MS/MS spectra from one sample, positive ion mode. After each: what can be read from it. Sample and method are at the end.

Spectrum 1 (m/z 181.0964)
70.0643; 95 = C4H8N+ (C5H5NO2 lost)
125.0702; 275 = C6H9N2O+ (C3H4O lost)
149.1060; 56
153.1021; 44 = C8H13N2O+ (CO lost)
181.0968; 999 = C9H13N2O2+ precursor
-> The ion is C9H13N2O2+. Possibly formed in the source. Eluted at 1.7 min.

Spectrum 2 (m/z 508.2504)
83.0599; 24
86.0959; 167 = C5H12N+
93.0443; 24
110.0707; 999 = C5H8N3+
111.0738; 53
156.0762; 31
166.0606; 21
181.1074; 26
209.1031; 44
227.1132; 148
508.2498; 497 = C22H34N7O7+ precursor
-> The ion is C22H34N7O7+. Likely class: Polypeptides. Eluted at 1.7 min.

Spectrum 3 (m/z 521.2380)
70.0645; 69 = C4H8N+
107.0485; 33
136.0756; 133 = C8H10NO+
155.0809; 55 = C7H11N2O2+
233.1283; 31
261.1227; 999 = C14H17N2O3+
262.1253; 135
263.1380; 32
-> The ion is C28H33N4O6+. Likely class: Carboxylic acids and derivatives. Eluted at 1.7 min.

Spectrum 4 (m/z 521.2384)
70.0646; 63 = C4H8N+
107.0490; 36
136.0754; 141 = C8H10NO+
155.0808; 36
233.1274; 28
261.1229; 999 = C14H17N2O3+
262.1259; 148
263.1346; 27
-> The ion is C28H33N4O6+. Likely class: Carboxylic acids and derivatives. Eluted at 1.7 min.

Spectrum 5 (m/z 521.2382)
70.0644; 64 = C4H8N+
107.0491; 38
110.0712; 21
136.0753; 124 = C8H10NO+
155.0803; 52 = C7H11N2O2+
233.1286; 29
261.1228; 999 = C14H17N2O3+
262.1257; 163
263.1378; 35
-> The ion is C28H33N4O6+. Likely class: Carboxylic acids and derivatives. Eluted at 1.7 min.

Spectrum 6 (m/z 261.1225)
70.0648; 187 = C4H8N+ pyrrolinium (proline/pyrrolidine immonium)
71.0684; 11
91.0542; 42 = C7H7+ benzyl/tropylium
96.0440; 17
98.0598; 64 = C5H8NO+ (C9H9NO2 lost)
107.0489; 529 = C7H7O+ hydroxybenzyl
108.0527; 34
113.0708; 62 = C5H9N2O+ (C9H8O2 lost)
116.0706; 65
119.0491; 54 = C8H7O+ (C6H10N2O2 lost)
120.0806; 112
136.0755; 390 = C8H10NO+ tyrosine immonium
137.0788; 37
147.0435; 29 = C9H7O2+ (C5H10N2O lost)
153.0660; 17 = C7H9N2O2+ (C7H8O lost)
154.0734; 163 = C7H10N2O2+•
155.0813; 116 = C7H11N2O2+ (C7H6O lost)
188.1068; 19 = C12H14NO+ (C2H3NO2 lost)
233.1286; 49 = C13H17N2O2+ (CO lost)
261.1232; 999 = C14H17N2O3+ precursor
-> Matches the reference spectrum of cyclo(tyrosyl-prolyl). Formula C14H16N2O3, ion [M+H]+, structure O=C1C(Cc2ccc(O)cc2)N=C(O)C2CCCN12. Class: Organic acids and derivatives / Carboxylic acids and derivatives. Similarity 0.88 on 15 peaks. Eluted at 1.8 min.

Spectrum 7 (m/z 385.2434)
70.0647; 413 = C4H8N+
71.0679; 22
84.0442; 43 = C4H6NO+
86.0961; 109 = C5H12N+
101.0705; 25
110.0713; 111 = C5H8N3+
127.0862; 251 = C6H11N2O+
155.0819; 167 = C7H11N2O2+
169.1331; 36
215.1388; 999 = C10H19N2O3+ (C8H14N2O2 lost)
216.1422; 110
217.1179; 33
229.1537; 32
268.1650; 30
272.1601; 199 = C12H22N3O4+ (C6H11NO lost)
273.1635; 26
286.1764; 30
339.2395; 25
383.2291; 38
385.2439; 258 = C18H33N4O5+ precursor
-> C18H33N4O5+; most likely C18H32N4O5 as [M+H]+. No structure assigned. Likely class: Polypeptides. Eluted at 1.8 min.

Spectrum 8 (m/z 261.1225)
70.0648; 198 = C4H8N+ pyrrolinium (proline/pyrrolidine immonium)
91.0541; 49 = C7H7+ benzyl/tropylium
96.0442; 19
98.0598; 74 = C5H8NO+ (C9H9NO2 lost)
107.0489; 541 = C7H7O+ hydroxybenzyl
108.0525; 41
113.0708; 92 = C5H9N2O+ (C9H8O2 lost)
116.0703; 59
119.0488; 54 = C8H7O+ (C6H10N2O2 lost)
120.0807; 99
136.0754; 390 = C8H10NO+ tyrosine immonium
137.0780; 38
147.0438; 31 = C9H7O2+ (C5H10N2O lost)
153.0659; 18 = C7H9N2O2+ (C7H8O lost)
154.0737; 166 = C7H10N2O2+•
155.0810; 125 = C7H11N2O2+ (C7H6O lost)
188.1067; 16 = C12H14NO+ (C2H3NO2 lost)
233.1283; 52 = C13H17N2O2+ (CO lost)
261.1231; 999 = C14H17N2O3+ precursor
-> Putatively cyclo(tyrosyl-prolyl) (C14H16N2O3, [M+H]+): O=C1C(Cc2ccc(O)cc2)N=C(O)C2CCCN12. Compound class: Organic acids and derivatives > Carboxylic acids and derivatives. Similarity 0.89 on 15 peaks. Eluted at 1.8 min.

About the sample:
Organism or sample type: Burkholderia
Acquired on: impact
Preparation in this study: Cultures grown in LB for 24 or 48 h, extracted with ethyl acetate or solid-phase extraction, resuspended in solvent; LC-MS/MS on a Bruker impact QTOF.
This injection: time: 24 h; extract: solid-phase extraction; medium: LB; strain: Burkholderia cenocepacia K56-2
Project: Burkholderia trimethoprim LB
Accession: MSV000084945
